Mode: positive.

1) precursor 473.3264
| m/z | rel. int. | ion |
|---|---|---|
| 95.0844 | 177 |  |
| 97.0635 | 252 |  |
| 105.0678 | 181 |  |
| 107.0859 | 247 | C8H11+ |
| 119.0841 | 323 |  |
| 121.1005 | 206 | C9H13+ |
| 131.0847 | 186 | C10H11+ |
| 133.1015 | 583 | C10H13+ |
| 135.1167 | 193 | C10H15+ |
| 145.1008 | 385 | C11H13+ |
| 147.1163 | 283 | C11H15+ |
| 149.1334 | 239 | C11H17+ |
| 157.1028 | 334 |  |
| 159.1182 | 638 |  |
| 161.1331 | 438 | C12H17+ |
| 163.1497 | 216 |  |
| 171.1171 | 402 | C13H15+ |
| 173.1325 | 999 | C13H17+ |
| 175.1485 | 389 | C13H19+ |
| 177.1283 | 190 | C12H17O+ |
| 185.1320 | 219 | C14H17+ |
| 187.1484 | 438 | C14H19+ |
| 189.1632 | 312 | C14H21+ |
| 191.1433 | 327 | C13H19O+ |
| 193.1602 | 169 |  |
| 199.1489 | 468 | C15H19+ |
| 201.1276 | 201 | C14H17O+ |
| 201.1638 | 343 | C15H21+ |
| 203.1432 | 165 | C14H19O+ |
| 213.1646 | 374 | C16H21+ |
| 217.1578 | 366 | C15H21O+ |
| 219.1403 | 203 |  |
| 231.1369 | 166 | C15H19O2+ |
| 397.2719 | 582 | C26H37O3+ (loss of C3H8O2) |
| 437.3057 | 274 | C29H41O3+ (loss of 2 H2O) |
| 455.3143 | 421 | C29H43O4+ (loss of H2O) |
Which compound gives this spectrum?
Composition C29H45O5+; not identified further. (p = 1.00). Retention 156 s.

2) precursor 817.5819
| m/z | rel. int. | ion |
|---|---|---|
| 159.1176 | 67 | C12H15+ |
| 337.2530 | 137 | C24H33O+ |
| 355.2640 | 999 | C24H35O2+ |
| 356.2669 | 229 |  |
| 373.2740 | 638 | C24H37O3+ |
| 374.2770 | 147 |  |
| 391.2841 | 215 | C24H39O4+ |
| 392.2878 | 55 |  |
Best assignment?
Composition C48H81O10+; not identified further. Likely class: Steroids and steroid derivatives. (p = 1.00). Retention 152 s.
Ranked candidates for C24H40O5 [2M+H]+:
- cholic acid, CC(CCC(=O)O)C1CCC2C3C(O)CC4CC(O)CCC4(C)C3CC(O)C12C, p=30%
- none of these, p=70%

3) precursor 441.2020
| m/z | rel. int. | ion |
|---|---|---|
| 117.0325 | 59 |  |
| 145.0293 | 474 | C9H5O2+ |
| 146.0333 | 55 |  |
| 149.0616 | 57 |  |
| 177.0553 | 999 | C10H9O3+ |
| 178.0585 | 151 |  |
| 248.1305 | 44 |  |
| 265.1538 | 111 | C14H21N2O3+ |
Identity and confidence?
Level 3: C24H28N2O6 | [M+H]+ | Diferuloyl putrescine or isomer | C(CCNC(=O)C=Cc1ccc(O)c(OC)c1)CNC(=O)C=Cc1ccc(O)c(OC)c1. Class: Benzenoids > Phenols. Retention 131 s.

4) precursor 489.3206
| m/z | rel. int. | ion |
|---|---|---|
| 105.0688 | 274 |  |
| 107.0856 | 334 | C8H11+ |
| 119.0848 | 207 | C9H11+ |
| 121.1026 | 193 |  |
| 133.1018 | 312 | C10H13+ |
| 135.0825 | 248 |  |
| 135.1175 | 278 | C10H15+ |
| 137.0941 | 188 |  |
| 145.1014 | 849 | C11H13+ |
| 147.1166 | 233 | C11H15+ |
| 149.0958 | 235 | C10H13O+ |
| 149.1362 | 338 |  |
| 157.1018 | 362 | C12H13+ |
| 159.1168 | 999 | C12H15+ |
| 161.1324 | 438 | C12H17+ |
| 171.1169 | 394 | C13H15+ |
| 173.1346 | 554 |  |
| 175.1500 | 253 |  |
| 183.1185 | 372 |  |
| 185.1343 | 539 |  |
| 187.1491 | 528 | C14H19+ |
| 189.1246 | 242 |  |
| 189.1640 | 190 | C14H21+ |
| 191.1439 | 240 | C13H19O+ |
| 197.1312 | 212 |  |
| 199.1489 | 422 | C15H19+ |
| 201.1654 | 231 |  |
| 203.1449 | 212 |  |
| 205.1587 | 214 | C14H21O+ |
| 213.1672 | 216 |  |
| 215.1426 | 285 | C15H19O+ |
| 231.1401 | 193 |  |
| 233.1525 | 235 | C15H21O2+ |
| 247.1719 | 207 |  |
| 259.1720 | 184 |  |
| 455.3047 | 203 |  |
Annotation?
Composition C29H45O6+; not identified further. (p = 0.96). Retention 144 s.
Ranked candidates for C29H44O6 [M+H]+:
- CC1(C)CCC2(C(=O)O)CCC3=C(CCC4C3(C)CCC3C4(C)CC(O)C(O)C3(C)C(=O)O)C2C1, p=20%
- none of these, p=80%

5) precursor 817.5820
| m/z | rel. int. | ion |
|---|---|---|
| 159.1177 | 56 | C12H15+ |
| 337.2529 | 101 | C24H33O+ |
| 355.2638 | 999 | C24H35O2+ |
| 356.2664 | 205 |  |
| 373.2737 | 439 | C24H37O3+ |
| 374.2763 | 112 |  |
What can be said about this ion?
Composition C48H81O10+; not identified further. Likely class: Steroids and steroid derivatives. (p = 1.00). Retention 147 s.
Ranked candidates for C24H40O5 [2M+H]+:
- cholic acid, CC(CCC(=O)O)C1CCC2C3C(O)CC4CC(O)CCC4(C)C3CC(O)C12C, p=30%
- none of these, p=70%

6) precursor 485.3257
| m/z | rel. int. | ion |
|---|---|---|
| 95.0855 | 159 | C7H11+ |
| 105.0699 | 217 | C8H9+ |
| 109.1020 | 163 | C8H13+ |
| 119.0855 | 333 | C9H11+ |
| 121.1005 | 247 | C9H13+ |
| 131.0877 | 396 |  |
| 133.0998 | 168 |  |
| 135.1164 | 168 | C10H15+ |
| 143.0856 | 168 | C11H11+ |
| 145.1017 | 208 | C11H13+ |
| 147.1154 | 192 |  |
| 149.1329 | 290 | C11H17+ |
| 159.0808 | 154 | C11H11O+ |
| 159.1173 | 591 | C12H15+ |
| 161.1006 | 175 |  |
| 161.1320 | 220 | C12H17+ |
| 171.1152 | 279 |  |
| 173.1329 | 999 | C13H17+ |
| 175.1142 | 233 |  |
| 175.1484 | 551 | C13H19+ |
| 185.1343 | 380 |  |
| 187.1468 | 389 |  |
| 189.1646 | 304 | C14H21+ |
| 197.1321 | 351 | C15H17+ |
| 199.1495 | 190 |  |
| 200.1179 | 163 |  |
| 201.1261 | 199 |  |
| 201.1659 | 281 |  |
| 203.1427 | 351 | C14H19O+ |
| 205.1617 | 158 |  |
| 211.1450 | 165 |  |
| 215.1453 | 154 |  |
| 229.1582 | 261 | C16H21O+ |
| 233.1534 | 166 | C15H21O2+ |
| 421.3076 | 166 |  |
| 439.3202 | 211 | C29H43O3+ (loss of CH2O2) |
What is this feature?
Composition C30H45O5+; not identified further. (p = 1.00). Retention 167 s.

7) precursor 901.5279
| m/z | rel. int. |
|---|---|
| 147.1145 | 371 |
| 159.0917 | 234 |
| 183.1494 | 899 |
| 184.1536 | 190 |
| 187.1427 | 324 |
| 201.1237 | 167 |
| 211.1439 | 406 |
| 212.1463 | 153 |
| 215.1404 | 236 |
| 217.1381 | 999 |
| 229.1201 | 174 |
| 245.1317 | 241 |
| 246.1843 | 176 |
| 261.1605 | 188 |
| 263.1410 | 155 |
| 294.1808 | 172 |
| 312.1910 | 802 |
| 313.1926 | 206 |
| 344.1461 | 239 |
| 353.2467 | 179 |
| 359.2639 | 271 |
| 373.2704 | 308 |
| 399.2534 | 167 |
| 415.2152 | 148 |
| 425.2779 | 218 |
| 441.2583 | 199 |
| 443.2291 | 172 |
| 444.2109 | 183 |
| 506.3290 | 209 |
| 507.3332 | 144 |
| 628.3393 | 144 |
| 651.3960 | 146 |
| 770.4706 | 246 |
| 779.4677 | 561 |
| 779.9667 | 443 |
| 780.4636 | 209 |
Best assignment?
No annotation. Retention 139 s.

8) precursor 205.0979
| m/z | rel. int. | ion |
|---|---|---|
| 84.0838 | 59 |  |
| 86.1008 | 53 |  |
| 89.0320 | 53 |  |
| 91.0541 | 162 | C7H7+ |
| 92.0696 | 55 |  |
| 103.0562 | 90 |  |
| 106.0419 | 55 |  |
| 113.0611 | 56 |  |
| 115.0544 | 234 | C9H7+ (loss of C2H6N2O2) |
| 116.0449 | 65 |  |
| 116.0600 | 56 |  |
| 117.0560 | 223 |  |
| 118.0647 | 999 | C8H8N+ (loss of C3H5NO2) |
| 119.0676 | 210 |  |
| 120.0742 | 94 |  |
| 130.0659 | 193 | C9H8N+ (loss of C2H5NO2) |
| 131.0718 | 73 |  |
| 132.0807 | 263 | C9H10N+ (loss of C2H3NO2) |
| 142.0657 | 324 | C10H8N+ (loss of CH5NO2) |
| 143.0733 | 469 | C10H9N+• |
| 144.0465 | 95 |  |
| 144.0806 | 352 | C10H10N+ (loss of CH3NO2) |
| 146.0355 | 59 |  |
| 146.0598 | 444 | C9H8NO+ (loss of C2H5NO) |
| 147.0669 | 143 |  |
| 159.0908 | 185 | C10H11N2+ (loss of CH2O2) |
| 160.0386 | 131 |  |
| 160.0748 | 97 |  |
| 161.1025 | 53 |  |
| 170.0594 | 189 | C11H8NO+ (loss of H2O + NH3) |
| 171.0393 | 61 |  |
| 172.0708 | 53 |  |
| 180.1088 | 61 |  |
| 187.1189 | 55 |  |
| 188.0751 | 72 |  |
| 205.1013 | 64 |  |
Identity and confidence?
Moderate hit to Tryptophan, NC(Cc1c[nH]c2ccccc12)C(=O)O; C11H12N2O2 as [M+H]+. The formula is firmer than the structure. Compound class: Organoheterocyclic compounds / Indoles and derivatives. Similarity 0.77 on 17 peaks. Retention 64 s.

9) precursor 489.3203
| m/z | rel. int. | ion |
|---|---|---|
| 105.0670 | 274 |  |
| 107.0847 | 345 | C8H11+ |
| 119.0860 | 331 | C9H11+ |
| 121.1025 | 321 |  |
| 123.0806 | 224 | C8H11O+ |
| 131.0869 | 283 |  |
| 133.1018 | 312 | C10H13+ |
| 143.0855 | 300 | C11H11+ |
| 145.1008 | 444 | C11H13+ |
| 147.0811 | 239 | C10H11O+ |
| 147.1175 | 595 | C11H15+ |
| 149.0966 | 272 | C10H13O+ |
| 149.1319 | 406 | C11H17+ |
| 157.1013 | 319 | C12H13+ |
| 159.1170 | 999 | C12H15+ |
| 161.1340 | 553 |  |
| 171.1182 | 394 |  |
| 173.1318 | 531 | C13H17+ |
| 175.1481 | 487 | C13H19+ |
| 177.0908 | 267 | C11H13O2+ |
| 177.1275 | 231 | C12H17O+ |
| 185.1323 | 491 | C14H17+ |
| 187.1126 | 255 | C13H15O+ |
| 187.1485 | 758 | C14H19+ |
| 191.1106 | 262 |  |
| 197.1354 | 295 |  |
| 199.1465 | 352 |  |
| 201.1246 | 399 |  |
| 211.1492 | 224 | C16H19+ |
| 213.1271 | 231 | C15H17O+ |
| 213.1636 | 227 | C16H21+ |
| 217.1589 | 241 | C15H21O+ |
| 219.1413 | 390 |  |
| 233.1573 | 272 |  |
| 271.2078 | 274 |  |
| 407.2979 | 224 |  |
What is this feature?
Ion C29H45O6+, likely [M+H]+ of C29H44O6; structure open. (p = 0.71). Retention 141 s.
Ranked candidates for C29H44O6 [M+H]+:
- CC1(C)CCC2(C(=O)O)CCC3=C(CCC4C3(C)CCC3C4(C)CC(O)C(O)C3(C)C(=O)O)C2C1, p=30%
- none of these, p=70%

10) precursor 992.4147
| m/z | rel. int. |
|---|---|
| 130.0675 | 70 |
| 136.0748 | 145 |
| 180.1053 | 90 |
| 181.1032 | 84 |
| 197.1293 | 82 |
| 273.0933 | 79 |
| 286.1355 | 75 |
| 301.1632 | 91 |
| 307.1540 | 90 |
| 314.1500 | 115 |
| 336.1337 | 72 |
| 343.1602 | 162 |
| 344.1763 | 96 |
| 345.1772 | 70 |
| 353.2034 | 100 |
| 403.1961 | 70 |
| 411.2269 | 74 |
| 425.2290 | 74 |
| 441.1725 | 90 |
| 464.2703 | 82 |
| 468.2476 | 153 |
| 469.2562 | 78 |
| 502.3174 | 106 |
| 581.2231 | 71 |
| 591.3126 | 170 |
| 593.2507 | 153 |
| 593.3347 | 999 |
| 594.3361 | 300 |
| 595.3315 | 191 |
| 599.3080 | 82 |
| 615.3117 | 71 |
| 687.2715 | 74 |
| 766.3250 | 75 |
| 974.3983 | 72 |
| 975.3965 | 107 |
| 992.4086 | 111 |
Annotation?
No annotation. Retention 131 s.

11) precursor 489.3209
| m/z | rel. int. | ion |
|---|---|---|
| 95.0859 | 241 | C7H11+ |
| 105.0701 | 314 | C8H9+ |
| 107.0860 | 388 | C8H11+ |
| 119.0857 | 302 | C9H11+ |
| 121.1015 | 337 | C9H13+ |
| 131.0858 | 392 | C10H11+ |
| 133.1008 | 384 | C10H13+ |
| 135.1171 | 398 | C10H15+ |
| 145.1026 | 372 |  |
| 147.1172 | 494 | C11H15+ |
| 149.1327 | 438 | C11H17+ |
| 159.1172 | 542 | C12H15+ |
| 161.1333 | 750 | C12H17+ |
| 163.1481 | 293 | C12H19+ |
| 173.1338 | 900 |  |
| 175.1484 | 999 | C13H19+ |
| 177.1279 | 198 | C12H17O+ |
| 185.1318 | 335 | C14H17+ |
| 187.1494 | 973 |  |
| 189.1268 | 241 | C13H17O+ |
| 189.1651 | 238 |  |
| 191.1433 | 891 | C13H19O+ |
| 192.1486 | 220 |  |
| 193.1594 | 612 | C13H21O+ |
| 199.1489 | 306 | C15H19+ |
| 201.1625 | 255 |  |
| 205.1604 | 322 |  |
| 215.1440 | 370 | C15H19O+ |
| 217.1589 | 222 | C15H21O+ |
| 233.1546 | 299 | C15H21O2+ |
| 379.3000 | 243 | C27H39O+ |
| 389.2838 | 206 | C28H37O+ |
| 397.3088 | 240 | C27H41O2+ (loss of C2H4O4) |
| 407.2929 | 535 | C28H39O2+ (loss of CH6O4) |
| 408.2952 | 215 |  |
| 425.3030 | 308 | C28H41O3+ (loss of CH2O2 + H2O) |
Annotation?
Ion C29H45O6+, likely [M+H]+ of C29H44O6; structure open. (p = 0.92). Retention 152 s.
Ranked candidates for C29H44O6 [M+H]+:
- CC1(C)CCC2(C(=O)O)CCC3=C(CCC4C3(C)CCC3C4(C)CC(O)C(O)C3(C)C(=O)O)C2C1, p=16%
- none of these, p=84%

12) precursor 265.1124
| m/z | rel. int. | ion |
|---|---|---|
| 81.0423 | 116 |  |
| 84.0814 | 42 | C5H10N+ |
| 110.0708 | 42 | C5H8N3+ |
| 122.0709 | 999 | C6H8N3+ |
| 123.0724 | 57 |  |
| 126.0373 | 77 | C6H8NS+ |
| 128.0715 | 42 |  |
| 134.9998 | 73 |  |
| 137.0136 | 47 |  |
| 144.0478 | 500 | C6H10NOS+ |
| 145.0502 | 63 |  |
| 146.0449 | 66 |  |
| 162.9930 | 55 |  |
| 166.0710 | 42 |  |
| 190.9971 | 46 |  |
| 192.9846 | 40 |  |
| 204.0618 | 45 |  |
Annotation?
Composition C12H17N4OS+; not identified further. Likely class: Diazines. (p = 0.99). Retention 18 s.

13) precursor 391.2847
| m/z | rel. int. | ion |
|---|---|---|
| 105.0698 | 301 | C8H9+ |
| 107.0848 | 230 | C8H11+ |
| 109.1005 | 119 | C8H13+ |
| 119.0857 | 241 | C9H11+ |
| 121.1014 | 301 | C9H13+ |
| 131.0853 | 263 | C10H11+ |
| 133.1012 | 513 | C10H13+ |
| 135.1159 | 318 | C10H15+ |
| 143.0851 | 150 | C11H11+ |
| 145.1012 | 420 | C11H13+ |
| 147.1169 | 506 | C11H15+ |
| 149.1325 | 166 | C11H17+ |
| 157.1004 | 156 | C12H13+ |
| 159.1173 | 999 | C12H15+ |
| 160.1205 | 115 |  |
| 161.1329 | 617 | C12H17+ |
| 171.1165 | 220 | C13H15+ |
| 173.1323 | 252 | C13H17+ |
| 175.1482 | 134 | C13H19+ |
| 177.1264 | 199 | C12H17O+ |
| 185.1325 | 318 | C14H17+ |
| 187.1497 | 256 |  |
| 193.1209 | 134 |  |
| 199.1484 | 437 | C15H19+ |
| 201.1648 | 135 | C15H21+ |
| 207.1371 | 186 | C13H19O2+ |
| 211.1459 | 157 |  |
| 213.1653 | 233 |  |
| 223.1482 | 128 |  |
| 227.1800 | 227 | C17H23+ |
| 229.1587 | 121 | C16H21O+ |
| 247.1693 | 176 | C16H23O2+ |
| 319.2437 | 161 | C24H31+ (loss of H8O4) |
| 337.2516 | 328 | C24H33O+ (loss of 3 H2O) |
| 355.2623 | 917 | C24H35O2+ (loss of 2 H2O) |
| 356.2666 | 153 |  |
What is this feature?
Composition C24H39O4+; not identified further. Likely class: Steroids and steroid derivatives. (p = 1.00). Retention 153 s.

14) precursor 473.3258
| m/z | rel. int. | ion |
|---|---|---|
| 95.0854 | 386 | C7H11+ |
| 107.0863 | 410 | C8H11+ |
| 109.0999 | 234 |  |
| 119.0862 | 490 | C9H11+ |
| 121.0988 | 308 |  |
| 123.0809 | 201 | C8H11O+ |
| 133.1009 | 397 | C10H13+ |
| 135.1181 | 275 |  |
| 145.1028 | 539 |  |
| 147.1163 | 364 | C11H15+ |
| 149.0957 | 594 | C10H13O+ |
| 149.1324 | 490 | C11H17+ |
| 157.0988 | 211 |  |
| 159.1170 | 727 | C12H15+ |
| 161.1324 | 363 | C12H17+ |
| 163.1471 | 213 |  |
| 171.1169 | 371 | C13H15+ |
| 173.1323 | 552 | C13H17+ |
| 175.1493 | 374 |  |
| 177.1639 | 458 | C13H21+ |
| 185.1321 | 414 | C14H17+ |
| 186.1401 | 195 | C14H18+• |
| 187.1136 | 216 |  |
| 187.1480 | 999 | C14H19+ |
| 189.1639 | 341 | C14H21+ |
| 191.1450 | 242 |  |
| 197.1336 | 336 | C15H17+ |
| 199.1489 | 527 | C15H19+ |
| 201.1642 | 330 | C15H21+ |
| 203.1432 | 270 | C14H19O+ |
| 213.1639 | 249 | C16H21+ |
| 217.1587 | 267 | C15H21O+ |
| 231.1384 | 345 | C15H19O2+ |
| 233.1533 | 775 | C15H21O2+ |
| 245.1541 | 239 | C16H21O2+ |
| 455.3086 | 234 |  |
Annotation?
Composition C29H45O5+; not identified further. (p = 1.00). Retention 174 s.

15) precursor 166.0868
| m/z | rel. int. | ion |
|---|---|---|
| 79.0533 | 76 | C6H7+ (piece *c1ccccc1) |
| 84.9602 | 51 |  |
| 91.0538 | 122 | C7H7+ benzyl/tropylium |
| 92.0563 | 43 |  |
| 93.0695 | 135 | C7H9+ (piece *Cc1ccccc1) |
| 102.0461 | 59 |  |
| 103.0541 | 999 | C8H7+ (loss of CH5NO2) |
| 104.0566 | 74 |  |
| 119.0710 | 64 |  |
| 120.0808 | 897 | C8H10N+ phenylalanine immonium |
| 121.0851 | 82 |  |
What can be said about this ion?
[M+H]+ of Phenylalanine (C9H11NO2); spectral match. NC(Cc1ccccc1)C(=O)O. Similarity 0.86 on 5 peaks. Retention 34 s.

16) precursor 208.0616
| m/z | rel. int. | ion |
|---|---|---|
| 116.0498 | 290 | C8H6N+ (loss of C2H4O4) |
| 134.0603 | 275 | C8H8NO+ (loss of C2H2O3) |
| 135.0625 | 47 |  |
| 144.0453 | 358 | C9H6NO+ (loss of CH2O2 + H2O) |
| 145.0485 | 81 |  |
| 148.0396 | 57 | C8H6NO2+ (loss of C2H4O2) |
| 162.0554 | 999 | C9H8NO2+ (loss of CH2O2) |
| 163.0595 | 117 |  |
What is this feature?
Ion C10H10NO4+, likely [M+H]+ of C10H9NO4; structure open. (p = 0.97). Retention 99 s.
Ranked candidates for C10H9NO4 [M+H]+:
- 2-(7-hydroxy-2-oxo-1,3-dihydroindol-3-yl)acetic acid, O=C(O)CC1C(=O)Nc2c(O)cccc21, p=14%
- 2-(6-hydroxy-2-oxo-1,3-dihydroindol-3-yl)acetic acid, O=C(O)CC1C(=O)Nc2cc(O)ccc21, p=5%
- 2-(5-hydroxy-2-oxo-1,3-dihydroindol-3-yl)acetic acid, O=C(O)CC1C(=O)Nc2ccc(O)cc21 (in silico), p=3%
- none of these, p=78%

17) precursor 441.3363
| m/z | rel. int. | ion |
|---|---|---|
| 95.0860 | 387 | C7H11+ |
| 105.0682 | 494 |  |
| 107.0841 | 354 |  |
| 109.1012 | 999 | C8H13+ |
| 119.0860 | 341 | C9H11+ |
| 121.1006 | 671 | C9H13+ |
| 133.1008 | 414 | C10H13+ |
| 135.1169 | 330 | C10H15+ |
| 145.1029 | 341 |  |
| 147.1176 | 545 | C11H15+ |
| 149.1312 | 473 |  |
| 159.1173 | 607 | C12H15+ |
| 161.1322 | 422 | C12H17+ |
| 163.1447 | 398 |  |
| 171.1173 | 435 | C13H15+ |
| 173.1343 | 599 |  |
| 175.1504 | 475 |  |
| 177.1656 | 575 |  |
| 185.1336 | 349 | C14H17+ |
| 187.1498 | 631 |  |
| 189.1284 | 274 | C13H17O+ |
| 189.1634 | 717 | C14H21+ |
| 191.1811 | 379 |  |
| 199.1510 | 271 |  |
| 201.1638 | 790 | C15H21+ |
| 203.1790 | 475 | C15H23+ |
| 211.1504 | 260 |  |
| 227.1801 | 349 | C17H23+ |
| 231.1387 | 252 | C15H19O2+ |
| 233.1545 | 419 | C15H21O2+ |
| 245.1527 | 263 | C16H21O2+ |
| 273.1828 | 349 |  |
| 395.3304 | 279 | C28H43O+ (loss of CH2O2) |
| 423.3247 | 263 | C29H43O2+ (loss of H2O) |
| 439.2781 | 266 |  |
| 441.3349 | 352 | C29H45O3+ precursor |
What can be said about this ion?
Composition C29H45O3+; not identified further. (p = 1.00). Retention 206 s.
Ranked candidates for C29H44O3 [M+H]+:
- 1-Norbetulonic acid, C=C(C)C1CCC2(C(=O)O)CCC3(C)C(CCC4C5(C)CC(=O)C(C)(C)C5CCC43C)C12, p=14%
- none of these, p=86%

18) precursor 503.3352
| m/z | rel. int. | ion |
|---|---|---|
| 105.0708 | 309 | C8H9+ |
| 107.0872 | 493 |  |
| 109.1021 | 260 | C8H13+ |
| 119.0840 | 543 |  |
| 121.1016 | 269 | C9H13+ |
| 131.0863 | 345 | C10H11+ |
| 133.1016 | 677 | C10H13+ |
| 135.1160 | 325 | C10H15+ |
| 143.0847 | 304 | C11H11+ |
| 145.1012 | 488 | C11H13+ |
| 147.1171 | 525 | C11H15+ |
| 149.0958 | 488 | C10H13O+ |
| 149.1337 | 520 |  |
| 159.1167 | 672 | C12H15+ |
| 161.1334 | 635 | C12H17+ |
| 171.1167 | 341 | C13H15+ |
| 173.0977 | 279 |  |
| 173.1347 | 849 |  |
| 175.1493 | 647 |  |
| 185.1320 | 338 | C14H17+ |
| 187.1486 | 999 | C14H19+ |
| 188.1537 | 364 |  |
| 191.1425 | 605 | C13H19O+ |
| 193.1590 | 679 | C13H21O+ |
| 201.1255 | 343 |  |
| 201.1639 | 290 | C15H21+ |
| 205.1617 | 292 |  |
| 215.1448 | 509 |  |
| 217.1561 | 495 |  |
| 233.1532 | 357 | C15H21O2+ |
| 247.1700 | 357 | C16H23O2+ |
| 349.2707 | 522 |  |
| 389.2840 | 265 | C28H37O+ |
| 397.3113 | 262 | C27H41O2+ |
| 407.2936 | 529 | C28H39O2+ (loss of C2H8O4) |
| 425.3021 | 292 |  |
What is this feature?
Composition C30H47O6+; not identified further. (p = 0.99). Retention 152 s.

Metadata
Sample origin: Mus musculus
MS platform: impact
Genotype: ApoE knockout
Material: feces
Project: ApoE-Knockout Mice Hypoxia Antibiotics
Tags: Fecal, Mouse, Hypoxia
